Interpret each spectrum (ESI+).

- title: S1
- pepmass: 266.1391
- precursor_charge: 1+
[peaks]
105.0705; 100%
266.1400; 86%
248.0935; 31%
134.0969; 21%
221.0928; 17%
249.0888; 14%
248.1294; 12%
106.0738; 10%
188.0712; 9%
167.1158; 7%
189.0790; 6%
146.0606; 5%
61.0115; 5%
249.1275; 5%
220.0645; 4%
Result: Composition C14H20NO4+; not identified further. (p = 1.00). Elutes at 274 s.
Fragment ions: m/z 105.0705 C8H9+ (loss of C6H11NO4); m/z 134.0969 C9H12N+ (loss of C5H8O4); m/z 146.0606 C9H8NO+ (loss of C5H12O3); m/z 188.0712 C11H10NO2+ (loss of C3H10O2); m/z 248.1294 C14H18NO3+ (loss of H2O); m/z 266.1400 precursor

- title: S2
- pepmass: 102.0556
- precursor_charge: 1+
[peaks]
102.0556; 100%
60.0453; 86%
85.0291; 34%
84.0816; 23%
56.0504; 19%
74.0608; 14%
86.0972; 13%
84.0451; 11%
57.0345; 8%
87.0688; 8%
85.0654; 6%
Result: Composition C4H8NO2+; not identified further. (p = 0.99). Elutes at 315 s.
Fragment ions: m/z 56.0504 C3H6N+ (loss of CH2O2); m/z 57.0345 C3H5O+ (loss of CH3NO); m/z 60.0453 C2H6NO+ (loss of C2H2O); m/z 74.0608 C3H8NO+ (loss of CO); m/z 84.0451 C4H6NO+ (loss of H2O); m/z 85.0291 C4H5O2+ (loss of NH3); m/z 102.0556 precursor

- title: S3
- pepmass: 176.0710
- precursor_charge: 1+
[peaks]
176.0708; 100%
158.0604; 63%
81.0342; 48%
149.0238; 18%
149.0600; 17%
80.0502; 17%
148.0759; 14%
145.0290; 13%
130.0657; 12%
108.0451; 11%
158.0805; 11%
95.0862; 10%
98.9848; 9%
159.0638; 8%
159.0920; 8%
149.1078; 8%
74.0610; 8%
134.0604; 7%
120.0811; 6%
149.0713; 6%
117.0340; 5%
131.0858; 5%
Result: Composition C10H10NO2+; not identified further. (p = 0.99). Elutes at 268 s.
Fragment ions: m/z 80.0502 C5H6N+ (loss of C5H4O2); m/z 81.0342 C5H5O+ (loss of C5H5NO); m/z 108.0451 C6H6NO+ (loss of C4H4O); m/z 117.0340 C8H5O+ (loss of C2H5NO); m/z 120.0811 C8H10N+ (loss of C2O2); m/z 130.0657 C9H8N+ (loss of CH2O2); m/z 134.0604 C8H8NO+ (loss of C2H2O); m/z 145.0290 C9H5O2+ (loss of CH5N); m/z 148.0759 C9H10NO+ (loss of CO); m/z 149.0600 C9H9O2+ (loss of HCN); m/z 158.0604 C10H8NO+ (loss of H2O); m/z 176.0708 precursor

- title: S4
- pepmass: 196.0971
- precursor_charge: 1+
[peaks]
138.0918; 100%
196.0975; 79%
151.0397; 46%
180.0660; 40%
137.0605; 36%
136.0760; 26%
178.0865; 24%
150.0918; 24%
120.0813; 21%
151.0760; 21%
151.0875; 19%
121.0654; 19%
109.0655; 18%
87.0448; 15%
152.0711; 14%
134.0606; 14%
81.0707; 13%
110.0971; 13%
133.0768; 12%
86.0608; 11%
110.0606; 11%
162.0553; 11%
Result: C10H14NO3+; most likely C10H13NO3 as [M+H]+. No structure assigned. (p = 0.78). Elutes at 304 s.
Fragment ions: m/z 81.0707 C6H9+ (loss of C4H5NO3); m/z 86.0608 C4H8NO+ (loss of C6H6O2); m/z 87.0448 C4H7O2+ (loss of C6H7NO); m/z 109.0655 C7H9O+ (loss of C3H5NO2); m/z 110.0606 C6H8NO+ (loss of C4H6O2); m/z 110.0971 C7H12N+ (loss of C3H2O3); m/z 120.0813 C8H10N+ (loss of C2H4O3); m/z 121.0654 C8H9O+ (loss of C2H5NO2); m/z 134.0606 C8H8NO+ (loss of C2H6O2); m/z 136.0760 C8H10NO+ (loss of C2H4O2); m/z 137.0605 C8H9O2+ (loss of C2H5NO); m/z 138.0918 C8H12NO+ (loss of C2H2O2); m/z 150.0918 C9H12NO+ (loss of CH2O2); m/z 151.0397 C8H7O3+ (loss of C2H7N); m/z 151.0760 C9H11O2+ (loss of CH3NO); m/z 152.0711 C8H10NO2+ (loss of C2H4O); m/z 162.0553 C9H8NO2+ (loss of CH6O); m/z 178.0865 C10H12NO2+ (loss of H2O); m/z 180.0660 C9H10NO3+ (loss of CH4); m/z 196.0975 precursor

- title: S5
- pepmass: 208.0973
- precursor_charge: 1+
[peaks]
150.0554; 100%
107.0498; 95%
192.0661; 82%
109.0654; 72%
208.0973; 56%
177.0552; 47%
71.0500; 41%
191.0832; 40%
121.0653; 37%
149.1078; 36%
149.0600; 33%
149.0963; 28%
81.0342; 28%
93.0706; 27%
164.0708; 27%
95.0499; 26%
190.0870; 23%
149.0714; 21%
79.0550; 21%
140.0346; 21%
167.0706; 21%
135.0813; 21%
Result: Composition C11H14NO3+; not identified further. (p = 0.99). Elutes at 308 s.
Fragment ions: m/z 71.0500 C4H7O+ (loss of C7H7NO2); m/z 79.0550 C6H7+ (loss of C5H7NO3); m/z 81.0342 C5H5O+ (loss of C6H9NO2); m/z 93.0706 C7H9+ (loss of C4H5NO3); m/z 95.0499 C6H7O+ (loss of C5H7NO2); m/z 107.0498 C7H7O+ (loss of C4H7NO2); m/z 109.0654 C7H9O+ (loss of C4H5NO2); m/z 121.0653 C8H9O+ (loss of C3H5NO2); m/z 135.0813 C9H11O+ (loss of C2H3NO2); m/z 140.0346 C6H6NO3+ (loss of C5H8); m/z 149.0600 C9H9O2+ (loss of C2H5NO); m/z 149.0963 C10H13O+ (loss of CHNO2); m/z 150.0554 C8H8NO2+ (loss of C3H6O); m/z 164.0708 C9H10NO2+ (loss of C2H4O); m/z 167.0706 C9H11O3+ (loss of C2H3N); m/z 177.0552 C10H9O3+ (loss of CH5N); m/z 190.0870 C11H12NO2+ (loss of H2O); m/z 192.0661 C10H10NO3+ (loss of CH4); m/z 208.0973 precursor

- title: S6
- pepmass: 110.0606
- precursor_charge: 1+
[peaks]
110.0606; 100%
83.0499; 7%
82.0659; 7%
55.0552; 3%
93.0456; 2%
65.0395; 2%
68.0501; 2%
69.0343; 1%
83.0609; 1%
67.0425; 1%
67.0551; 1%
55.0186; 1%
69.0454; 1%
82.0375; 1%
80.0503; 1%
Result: Composition C6H8NO+; not identified further. (p = 0.95). Elutes at 264 s.
Fragment ions: m/z 55.0186 C3H3O+ (loss of C3H5N); m/z 55.0552 C4H7+ (loss of C2HNO); m/z 65.0395 C5H5+ (loss of CH3NO); m/z 67.0551 C5H7+ (loss of HNCO); m/z 68.0501 C4H6N+ (loss of C2H2O); m/z 69.0343 C4H5O+ (loss of C2H3N); m/z 80.0503 C5H6N+ (loss of CH2O); m/z 82.0659 C5H8N+ (loss of CO); m/z 83.0499 C5H7O+ (loss of HCN); m/z 110.0606 precursor

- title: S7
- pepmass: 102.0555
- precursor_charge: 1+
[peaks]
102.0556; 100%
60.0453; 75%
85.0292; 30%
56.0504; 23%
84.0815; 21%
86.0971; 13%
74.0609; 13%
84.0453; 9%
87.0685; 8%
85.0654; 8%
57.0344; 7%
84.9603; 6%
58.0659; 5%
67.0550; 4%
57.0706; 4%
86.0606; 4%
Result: Composition C4H8NO2+; not identified further. (p = 0.99). Elutes at 267 s.
Fragment ions: m/z 56.0504 C3H6N+ (loss of CH2O2); m/z 57.0344 C3H5O+ (loss of CH3NO); m/z 58.0659 C3H8N+ (loss of CO2); m/z 60.0453 C2H6NO+ (loss of C2H2O); m/z 74.0609 C3H8NO+ (loss of CO); m/z 84.0453 C4H6NO+ (loss of H2O); m/z 85.0292 C4H5O2+ (loss of NH3); m/z 102.0556 precursor

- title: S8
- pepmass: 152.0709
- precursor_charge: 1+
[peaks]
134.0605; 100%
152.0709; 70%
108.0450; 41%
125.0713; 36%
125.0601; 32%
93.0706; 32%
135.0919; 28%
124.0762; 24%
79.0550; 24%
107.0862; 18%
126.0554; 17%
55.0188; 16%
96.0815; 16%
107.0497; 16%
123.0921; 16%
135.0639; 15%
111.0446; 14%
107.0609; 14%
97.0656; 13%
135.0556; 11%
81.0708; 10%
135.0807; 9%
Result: Composition C8H10NO2+; not identified further. May be an in-source fragment. (p = 0.99). Elutes at 307 s.
Fragment ions: m/z 55.0188 C3H3O+ (loss of C5H7NO); m/z 79.0550 C6H7+ (loss of C2H3NO2); m/z 81.0708 C6H9+ (loss of C2HNO2); m/z 93.0706 C7H9+ (loss of CHNO2); m/z 96.0815 C6H10N+ (loss of C2O2); m/z 97.0656 C6H9O+ (loss of C2HNO); m/z 107.0497 C7H7O+ (loss of CH3NO); m/z 108.0450 C6H6NO+ (loss of C2H4O); m/z 111.0446 C6H7O2+ (loss of C2H3N); m/z 124.0762 C7H10NO+ (loss of CO); m/z 125.0601 C7H9O2+ (loss of HCN); m/z 126.0554 C6H8NO2+ (loss of C2H2); m/z 134.0605 C8H8NO+ (loss of H2O); m/z 152.0709 precursor

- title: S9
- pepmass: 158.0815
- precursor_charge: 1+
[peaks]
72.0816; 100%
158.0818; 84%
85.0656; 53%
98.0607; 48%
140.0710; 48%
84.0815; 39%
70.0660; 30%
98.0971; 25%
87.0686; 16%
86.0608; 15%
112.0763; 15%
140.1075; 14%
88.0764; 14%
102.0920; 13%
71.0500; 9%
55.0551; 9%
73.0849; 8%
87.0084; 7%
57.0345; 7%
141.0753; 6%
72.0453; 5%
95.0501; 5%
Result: C7H12NO3+; most likely C7H11NO3 as [M+H]+. No structure assigned. (p = 0.83). Elutes at 257 s.
Fragment ions: m/z 55.0551 C4H7+ (loss of C3H5NO3); m/z 57.0345 C3H5O+ (loss of C4H7NO2); m/z 70.0660 C4H8N+ (loss of C3H4O3); m/z 71.0500 C4H7O+ (loss of C3H5NO2); m/z 72.0453 C3H6NO+ (loss of C4H6O2); m/z 72.0816 C4H10N+ (loss of C3H2O3); m/z 84.0815 C5H10N+ (loss of C2H2O3); m/z 85.0656 C5H9O+ (loss of C2H3NO2); m/z 86.0608 C4H8NO+ (loss of C3H4O2); m/z 87.0084 C3H3O3+ (loss of C4H9N); m/z 88.0764 C4H10NO+ (loss of C3H2O2); m/z 95.0501 C6H7O+ (loss of CH5NO2); m/z 98.0607 C5H8NO+ (loss of C2H4O2); m/z 102.0920 C5H12NO+ (loss of C2O2); m/z 112.0763 C6H10NO+ (loss of CH2O2); m/z 140.0710 C7H10NO2+ (loss of H2O); m/z 158.0818 precursor

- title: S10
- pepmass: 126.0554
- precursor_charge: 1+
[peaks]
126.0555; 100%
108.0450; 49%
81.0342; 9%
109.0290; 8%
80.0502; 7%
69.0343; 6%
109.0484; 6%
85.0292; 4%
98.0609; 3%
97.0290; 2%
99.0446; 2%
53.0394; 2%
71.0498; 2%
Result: Composition C6H8NO2+; not identified further. (p = 1.00). Elutes at 274 s.
Fragment ions: m/z 53.0394 C4H5+ (loss of C2H3NO2); m/z 69.0343 C4H5O+ (loss of C2H3NO); m/z 71.0498 C4H7O+ (loss of C2HNO); m/z 80.0502 C5H6N+ (loss of CH2O2); m/z 81.0342 C5H5O+ (loss of CH3NO); m/z 85.0292 C4H5O2+ (loss of C2H3N); m/z 97.0290 C5H5O2+ (loss of CH3N); m/z 98.0609 C5H8NO+ (loss of CO); m/z 99.0446 C5H7O2+ (loss of HCN); m/z 108.0450 C6H6NO+ (loss of H2O); m/z 109.0290 C6H5O2+ (loss of NH3); m/z 126.0555 precursor

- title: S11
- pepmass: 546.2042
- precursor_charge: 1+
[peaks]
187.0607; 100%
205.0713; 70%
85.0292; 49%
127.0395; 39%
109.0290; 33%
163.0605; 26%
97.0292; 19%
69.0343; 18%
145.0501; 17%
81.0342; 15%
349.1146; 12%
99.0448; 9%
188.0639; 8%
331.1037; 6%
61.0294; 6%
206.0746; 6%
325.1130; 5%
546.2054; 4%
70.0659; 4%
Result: C20H36NO16+; most likely C20H32O16 as [M+NH4]+. No structure assigned. (p = 0.93). Elutes at 294 s.
Fragment ions: m/z 61.0294 C2H5O2+; m/z 69.0343 C4H5O+; m/z 81.0342 C5H5O+; m/z 85.0292 C4H5O2+; m/z 97.0292 C5H5O2+; m/z 99.0448 C5H7O2+; m/z 109.0290 C6H5O2+; m/z 127.0395 C6H7O3+; m/z 145.0501 C6H9O4+; m/z 163.0605 C6H11O5+; m/z 187.0607 C8H11O5+; m/z 205.0713 C8H13O6+; m/z 349.1146 C14H21O10+ (loss of C6H15NO6); m/z 546.2054 precursor

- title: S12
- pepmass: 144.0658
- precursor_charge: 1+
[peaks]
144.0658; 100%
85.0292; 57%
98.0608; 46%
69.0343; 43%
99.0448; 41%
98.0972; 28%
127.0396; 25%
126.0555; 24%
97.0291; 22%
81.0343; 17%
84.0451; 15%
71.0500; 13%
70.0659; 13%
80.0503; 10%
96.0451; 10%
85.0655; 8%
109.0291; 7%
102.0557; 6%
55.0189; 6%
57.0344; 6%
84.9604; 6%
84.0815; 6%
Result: Composition C6H10NO3+; not identified further. (p = 0.99). Elutes at 281 s.
Fragment ions: m/z 55.0189 C3H3O+ (loss of C3H7NO2); m/z 57.0344 C3H5O+ (loss of C3H5NO2); m/z 69.0343 C4H5O+ (loss of C2H5NO2); m/z 70.0659 C4H8N+ (loss of C2H2O3); m/z 71.0500 C4H7O+ (loss of C2H3NO2); m/z 80.0503 C5H6N+ (loss of CH2O2 + H2O); m/z 81.0343 C5H5O+ (loss of CH5NO2); m/z 84.0451 C4H6NO+ (loss of C2H4O2); m/z 85.0292 C4H5O2+ (loss of C2H5NO); m/z 85.0655 C5H9O+ (loss of CHNO2); m/z 96.0451 C5H6NO+ (loss of CH4O2); m/z 97.0291 C5H5O2+ (loss of CH5NO); m/z 98.0608 C5H8NO+ (loss of CH2O2); m/z 99.0448 C5H7O2+ (loss of CH3NO); m/z 102.0557 C4H8NO2+ (loss of C2H2O); m/z 109.0291 C6H5O2+ (loss of H2O + NH3); m/z 126.0555 C6H8NO2+ (loss of H2O); m/z 127.0396 C6H7O3+ (loss of NH3); m/z 144.0658 precursor

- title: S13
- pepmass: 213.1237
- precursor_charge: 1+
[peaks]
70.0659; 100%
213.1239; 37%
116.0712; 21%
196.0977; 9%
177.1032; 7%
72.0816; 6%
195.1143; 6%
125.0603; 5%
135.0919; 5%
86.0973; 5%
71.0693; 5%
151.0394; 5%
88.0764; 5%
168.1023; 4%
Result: Composition C10H17N2O3+; not identified further. Class: Carboxylic acids and derivatives. (p = 1.00). Elutes at 279 s.
Fragment ions: m/z 70.0659 C4H8N+ (loss of C6H9NO3); m/z 72.0816 C4H10N+ (loss of C6H7NO3); m/z 86.0973 C5H12N+ (loss of C5H5NO3); m/z 88.0764 C4H10NO+ (loss of C6H7NO2); m/z 116.0712 C5H10NO2+ (loss of C5H7NO); m/z 125.0603 C7H9O2+ (loss of C3H8N2O); m/z 135.0919 C8H11N2+ (loss of C2H6O3); m/z 168.1023 C9H14NO2+ (loss of CH3NO); m/z 177.1032 C10H13N2O+ (loss of 2 H2O); m/z 195.1143 C10H15N2O2+ (loss of H2O); m/z 196.0977 C10H14NO3+ (loss of NH3); m/z 213.1239 precursor

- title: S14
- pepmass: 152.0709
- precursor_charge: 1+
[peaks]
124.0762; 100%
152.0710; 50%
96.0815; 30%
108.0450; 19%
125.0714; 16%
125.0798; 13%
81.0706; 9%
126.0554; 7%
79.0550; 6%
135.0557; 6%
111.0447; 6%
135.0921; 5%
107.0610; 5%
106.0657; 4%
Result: Composition C8H10NO2+; not identified further. (p = 0.99). Elutes at 253 s.
Fragment ions: m/z 79.0550 C6H7+ (loss of C2H3NO2); m/z 81.0706 C6H9+ (loss of C2HNO2); m/z 96.0815 C6H10N+ (loss of C2O2); m/z 106.0657 C7H8N+ (loss of CH2O2); m/z 108.0450 C6H6NO+ (loss of C2H4O); m/z 111.0447 C6H7O2+ (loss of C2H3N); m/z 124.0762 C7H10NO+ (loss of CO); m/z 126.0554 C6H8NO2+ (loss of C2H2); m/z 152.0710 precursor

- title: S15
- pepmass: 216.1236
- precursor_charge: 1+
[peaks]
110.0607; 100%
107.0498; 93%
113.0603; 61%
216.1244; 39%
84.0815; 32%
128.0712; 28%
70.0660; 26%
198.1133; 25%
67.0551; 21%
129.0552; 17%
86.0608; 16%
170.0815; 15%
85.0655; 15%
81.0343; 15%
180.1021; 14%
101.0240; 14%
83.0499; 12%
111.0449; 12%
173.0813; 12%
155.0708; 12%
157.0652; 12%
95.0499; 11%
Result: Composition C10H18NO4+; not identified further. (p = 1.00). Elutes at 295 s.
Fragment ions: m/z 67.0551 C5H7+ (loss of C5H11NO4); m/z 70.0660 C4H8N+ (loss of C6H10O4); m/z 81.0343 C5H5O+ (loss of C5H13NO3); m/z 83.0499 C5H7O+ (loss of C5H11NO3); m/z 84.0815 C5H10N+ (loss of C5H8O4); m/z 85.0655 C5H9O+ (loss of C5H9NO3); m/z 86.0608 C4H8NO+ (loss of C6H10O3); m/z 95.0499 C6H7O+ (loss of C4H11NO3); m/z 101.0240 C4H5O3+ (loss of C6H13NO); m/z 107.0498 C7H7O+ (loss of C3H11NO3); m/z 110.0607 C6H8NO+ (loss of C4H10O3); m/z 111.0449 C6H7O2+ (loss of C4H11NO2); m/z 113.0603 C6H9O2+ (loss of C4H9NO2); m/z 128.0712 C6H10NO2+ (loss of C4H8O2); m/z 129.0552 C6H9O3+ (loss of C4H9NO); m/z 155.0708 C8H11O3+ (loss of C2H7NO); m/z 170.0815 C8H12NO3+ (loss of C2H6O); m/z 173.0813 C8H13O4+ (loss of C2H5N); m/z 180.1021 C10H14NO2+ (loss of 2 H2O); m/z 198.1133 C10H16NO3+ (loss of H2O); m/z 216.1244 precursor

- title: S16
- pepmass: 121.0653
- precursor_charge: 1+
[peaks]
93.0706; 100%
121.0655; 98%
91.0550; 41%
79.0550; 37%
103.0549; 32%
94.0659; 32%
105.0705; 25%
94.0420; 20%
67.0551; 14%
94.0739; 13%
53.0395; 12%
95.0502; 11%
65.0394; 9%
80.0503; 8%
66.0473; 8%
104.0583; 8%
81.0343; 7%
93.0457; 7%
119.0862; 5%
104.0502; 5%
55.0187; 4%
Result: Composition C8H9O+; not identified further. Class: Benzene and substituted derivatives. May be an in-source fragment. (p = 1.00). Elutes at 311 s.
Fragment ions: m/z 53.0395 C4H5+ (loss of C4H4O); m/z 55.0187 C3H3O+ (loss of C5H6); m/z 65.0394 C5H5+ (loss of C3H4O); m/z 67.0551 C5H7+ (loss of C3H2O); m/z 79.0550 C6H7+ (loss of C2H2O); m/z 81.0343 C5H5O+ (loss of C3H4); m/z 91.0550 C7H7+ (loss of CH2O); m/z 93.0706 C7H9+ (loss of CO); m/z 94.0420 C6H6O+•; m/z 95.0502 C6H7O+ (loss of C2H2); m/z 103.0549 C8H7+ (loss of H2O); m/z 121.0655 precursor

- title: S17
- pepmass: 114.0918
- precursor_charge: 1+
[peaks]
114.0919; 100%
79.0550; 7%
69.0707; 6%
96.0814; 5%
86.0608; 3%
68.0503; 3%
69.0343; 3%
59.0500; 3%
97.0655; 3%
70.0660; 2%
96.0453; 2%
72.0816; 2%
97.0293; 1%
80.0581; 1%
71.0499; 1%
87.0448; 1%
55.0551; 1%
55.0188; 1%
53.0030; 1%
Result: Composition C6H12NO+; not identified further. (p = 1.00). Elutes at 325 s.
Fragment ions: m/z 53.0030 C3HO+ (loss of C3H11N); m/z 55.0188 C3H3O+ (loss of C3H9N); m/z 55.0551 C4H7+ (loss of C2H5NO); m/z 59.0500 C3H7O+ (loss of C3H5N); m/z 68.0503 C4H6N+ (loss of C2H6O); m/z 69.0343 C4H5O+ (loss of C2H7N); m/z 69.0707 C5H9+ (loss of CH3NO); m/z 70.0660 C4H8N+ (loss of C2H4O); m/z 71.0499 C4H7O+ (loss of C2H5N); m/z 72.0816 C4H10N+ (loss of C2H2O); m/z 79.0550 C6H7+ (loss of H2O + NH3); m/z 86.0608 C4H8NO+ (loss of C2H4); m/z 96.0814 C6H10N+ (loss of H2O); m/z 97.0655 C6H9O+ (loss of NH3); m/z 114.0919 precursor

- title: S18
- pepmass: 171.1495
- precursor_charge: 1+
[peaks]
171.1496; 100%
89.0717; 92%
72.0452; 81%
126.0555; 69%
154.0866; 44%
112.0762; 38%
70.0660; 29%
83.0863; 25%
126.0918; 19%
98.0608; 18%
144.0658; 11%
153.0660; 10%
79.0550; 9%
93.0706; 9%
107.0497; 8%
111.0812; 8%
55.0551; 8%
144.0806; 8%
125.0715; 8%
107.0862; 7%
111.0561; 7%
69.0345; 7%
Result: C9H19N2O+; most likely C9H18N2O as [M+H]+. No structure assigned. (p = 0.91). Elutes at 285 s.
Structure candidates for C9H18N2O [M+H]+, most likely first: 0.19 3-Cyclohexyl-1,1-dimethylurea, CN(C)C(=O)NC1CCCCC1; 0.81 something else
Fragment ions: m/z 55.0551 C4H7+ (loss of C5H12N2O); m/z 69.0345 C4H5O+ (loss of C5H14N2); m/z 70.0660 C4H8N+ (loss of C5H11NO); m/z 72.0452 C3H6NO+ (loss of C6H13N); m/z 79.0550 C6H7+ (loss of C3H12N2O); m/z 83.0863 C6H11+ (loss of C3H8N2O); m/z 89.0717 C3H9N2O+ (loss of C6H10); m/z 93.0706 C7H9+ (loss of C2H10N2O); m/z 98.0608 C5H8NO+ (loss of C4H11N); m/z 107.0862 C8H11+ (loss of CH8N2O); m/z 111.0812 C7H11O+ (loss of C2H8N2); m/z 112.0762 C6H10NO+ (loss of C3H9N); m/z 126.0918 C7H12NO+ (loss of C2H7N); m/z 171.1496 precursor

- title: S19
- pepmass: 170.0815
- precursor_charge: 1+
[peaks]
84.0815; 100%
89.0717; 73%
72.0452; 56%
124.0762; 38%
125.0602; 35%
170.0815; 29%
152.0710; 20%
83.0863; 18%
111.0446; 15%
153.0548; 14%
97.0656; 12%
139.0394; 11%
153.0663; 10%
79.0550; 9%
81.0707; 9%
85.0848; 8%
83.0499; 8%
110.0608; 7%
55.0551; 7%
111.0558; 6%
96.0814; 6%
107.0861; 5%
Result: Composition C8H12NO3+; not identified further. (p = 0.98). Elutes at 322 s.
Fragment ions: m/z 55.0551 C4H7+ (loss of C4H5NO3); m/z 72.0452 C3H6NO+ (loss of C5H6O2); m/z 79.0550 C6H7+ (loss of C2H5NO3); m/z 81.0707 C6H9+ (loss of C2H3NO3); m/z 83.0499 C5H7O+ (loss of C3H5NO2); m/z 83.0863 C6H11+ (loss of C2HNO3); m/z 84.0815 C5H10N+ (loss of C3H2O3); m/z 96.0814 C6H10N+ (loss of C2H2O3); m/z 97.0656 C6H9O+ (loss of C2H3NO2); m/z 110.0608 C6H8NO+ (loss of C2H4O2); m/z 111.0446 C6H7O2+ (loss of C2H5NO); m/z 124.0762 C7H10NO+ (loss of CH2O2); m/z 125.0602 C7H9O2+ (loss of CH3NO); m/z 139.0394 C7H7O3+ (loss of CH5N); m/z 152.0710 C8H10NO2+ (loss of H2O); m/z 153.0548 C8H9O3+ (loss of NH3); m/z 170.0815 precursor

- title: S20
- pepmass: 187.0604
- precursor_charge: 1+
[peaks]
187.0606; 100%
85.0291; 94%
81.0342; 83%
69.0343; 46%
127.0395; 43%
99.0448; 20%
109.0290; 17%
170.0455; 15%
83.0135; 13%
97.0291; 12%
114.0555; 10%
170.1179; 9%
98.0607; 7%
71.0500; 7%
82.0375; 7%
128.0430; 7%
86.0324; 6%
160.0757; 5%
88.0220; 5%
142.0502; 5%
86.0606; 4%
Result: Composition C8H11O5+; not identified further. (p = 1.00). Elutes at 256 s.
Fragment ions: m/z 69.0343 C4H5O+ (loss of C4H6O4); m/z 71.0500 C4H7O+ (loss of C4H4O4); m/z 81.0342 C5H5O+ (loss of C3H6O4); m/z 83.0135 C4H3O2+ (loss of C4H8O3); m/z 85.0291 C4H5O2+ (loss of C4H6O3); m/z 97.0291 C5H5O2+ (loss of C3H6O3); m/z 99.0448 C5H7O2+ (loss of C3H4O3); m/z 109.0290 C6H5O2+ (loss of C2H6O3); m/z 127.0395 C6H7O3+ (loss of C2H4O2); m/z 187.0606 precursor

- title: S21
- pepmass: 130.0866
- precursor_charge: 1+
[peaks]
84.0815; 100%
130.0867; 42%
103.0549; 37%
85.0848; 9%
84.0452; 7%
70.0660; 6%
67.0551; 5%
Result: C6H12NO2+; most likely C6H11NO2 as [M+H]+. No structure assigned. (p = 0.91). Elutes at 284 s.
Fragment ions: m/z 67.0551 C5H7+ (loss of CH5NO2); m/z 70.0660 C4H8N+ (loss of C2H4O2); m/z 84.0452 C4H6NO+ (loss of C2H6O); m/z 84.0815 C5H10N+ (loss of CH2O2); m/z 130.0867 precursor

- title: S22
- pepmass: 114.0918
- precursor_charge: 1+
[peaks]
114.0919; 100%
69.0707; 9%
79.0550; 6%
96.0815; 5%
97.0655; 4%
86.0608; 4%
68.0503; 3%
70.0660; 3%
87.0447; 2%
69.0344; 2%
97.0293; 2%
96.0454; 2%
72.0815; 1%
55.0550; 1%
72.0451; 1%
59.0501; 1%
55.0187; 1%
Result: Composition C6H12NO+; not identified further. (p = 1.00). Elutes at 275 s.
Fragment ions: m/z 55.0187 C3H3O+ (loss of C3H9N); m/z 55.0550 C4H7+ (loss of C2H5NO); m/z 59.0501 C3H7O+ (loss of C3H5N); m/z 68.0503 C4H6N+ (loss of C2H6O); m/z 69.0344 C4H5O+ (loss of C2H7N); m/z 69.0707 C5H9+ (loss of CH3NO); m/z 70.0660 C4H8N+ (loss of C2H4O); m/z 72.0451 C3H6NO+ (loss of C3H6); m/z 72.0815 C4H10N+ (loss of C2H2O); m/z 79.0550 C6H7+ (loss of H2O + NH3); m/z 86.0608 C4H8NO+ (loss of C2H4); m/z 96.0815 C6H10N+ (loss of H2O); m/z 97.0655 C6H9O+ (loss of NH3); m/z 114.0919 precursor

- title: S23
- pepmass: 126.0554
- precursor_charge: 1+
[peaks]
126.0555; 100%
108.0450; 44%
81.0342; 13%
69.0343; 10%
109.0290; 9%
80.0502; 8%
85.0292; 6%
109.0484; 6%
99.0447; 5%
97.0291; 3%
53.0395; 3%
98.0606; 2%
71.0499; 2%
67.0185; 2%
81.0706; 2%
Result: Composition C6H8NO2+; not identified further. (p = 1.00). Elutes at 321 s.
Fragment ions: m/z 53.0395 C4H5+ (loss of C2H3NO2); m/z 67.0185 C4H3O+ (loss of C2H5NO); m/z 69.0343 C4H5O+ (loss of C2H3NO); m/z 71.0499 C4H7O+ (loss of C2HNO); m/z 80.0502 C5H6N+ (loss of CH2O2); m/z 81.0342 C5H5O+ (loss of CH3NO); m/z 85.0292 C4H5O2+ (loss of C2H3N); m/z 97.0291 C5H5O2+ (loss of CH3N); m/z 98.0606 C5H8NO+ (loss of CO); m/z 99.0447 C5H7O2+ (loss of HCN); m/z 108.0450 C6H6NO+ (loss of H2O); m/z 109.0290 C6H5O2+ (loss of NH3); m/z 126.0555 precursor

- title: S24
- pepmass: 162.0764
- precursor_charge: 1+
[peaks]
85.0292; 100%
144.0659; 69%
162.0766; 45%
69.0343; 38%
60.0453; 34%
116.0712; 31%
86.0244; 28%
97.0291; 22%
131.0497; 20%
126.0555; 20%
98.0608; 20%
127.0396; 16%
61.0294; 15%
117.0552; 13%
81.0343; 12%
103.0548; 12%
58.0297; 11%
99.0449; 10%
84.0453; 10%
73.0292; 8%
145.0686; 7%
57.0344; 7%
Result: Composition C6H12NO4+; not identified further. (p = 1.00). Elutes at 291 s.
Fragment ions: m/z 57.0344 C3H5O+ (loss of C3H7NO3); m/z 58.0297 C2H4NO+ (loss of C4H8O3); m/z 60.0453 C2H6NO+ (loss of C4H6O3); m/z 61.0294 C2H5O2+ (loss of C4H7NO2); m/z 69.0343 C4H5O+ (loss of C2H7NO3); m/z 73.0292 C3H5O2+ (loss of C3H7NO2); m/z 81.0343 C5H5O+ (loss of CH7NO3); m/z 84.0453 C4H6NO+ (loss of C2H6O3); m/z 85.0292 C4H5O2+ (loss of C2H7NO2); m/z 86.0244 C3H4NO2+ (loss of C3H8O2); m/z 97.0291 C5H5O2+ (loss of CH7NO2); m/z 98.0608 C5H8NO+ (loss of CH2O2 + H2O); m/z 99.0449 C5H7O2+ (loss of CH5NO2); m/z 116.0712 C5H10NO2+ (loss of CH2O2); m/z 117.0552 C5H9O3+ (loss of CH3NO); m/z 126.0555 C6H8NO2+ (loss of 2 H2O); m/z 127.0396 C6H7O3+ (loss of H2O + NH3); m/z 144.0659 C6H10NO3+ (loss of H2O); m/z 162.0766 precursor

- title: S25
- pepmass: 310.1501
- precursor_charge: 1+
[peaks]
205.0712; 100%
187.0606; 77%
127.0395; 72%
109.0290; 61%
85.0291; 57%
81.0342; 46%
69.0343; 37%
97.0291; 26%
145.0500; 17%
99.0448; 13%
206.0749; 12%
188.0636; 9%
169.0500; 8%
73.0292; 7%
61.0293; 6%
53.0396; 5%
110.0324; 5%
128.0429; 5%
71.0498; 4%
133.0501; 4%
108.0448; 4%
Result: C12H24NO8+; most likely C12H20O8 as [M+NH4]+. No structure assigned. (p = 0.99). Elutes at 315 s.
Fragment ions: m/z 53.0396 C4H5+; m/z 61.0293 C2H5O2+; m/z 69.0343 C4H5O+; m/z 71.0498 C4H7O+; m/z 73.0292 C3H5O2+; m/z 81.0342 C5H5O+; m/z 85.0291 C4H5O2+; m/z 97.0291 C5H5O2+; m/z 99.0448 C5H7O2+; m/z 109.0290 C6H5O2+; m/z 127.0395 C6H7O3+ (loss of C6H17NO5); m/z 133.0501 C5H9O4+ (loss of C7H15NO4); m/z 145.0500 C6H9O4+ (loss of C6H15NO4); m/z 169.0500 C8H9O4+ (loss of C4H15NO4); m/z 205.0712 C8H13O6+ (loss of C4H11NO2)

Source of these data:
Organism: Cyrtopodium glutiniferum
Mass spectrometer: Q Exactive Plus
Preparation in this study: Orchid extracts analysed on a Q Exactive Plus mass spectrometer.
Study: Cyrtopodium glutiniferum Atlantic Forest
Repository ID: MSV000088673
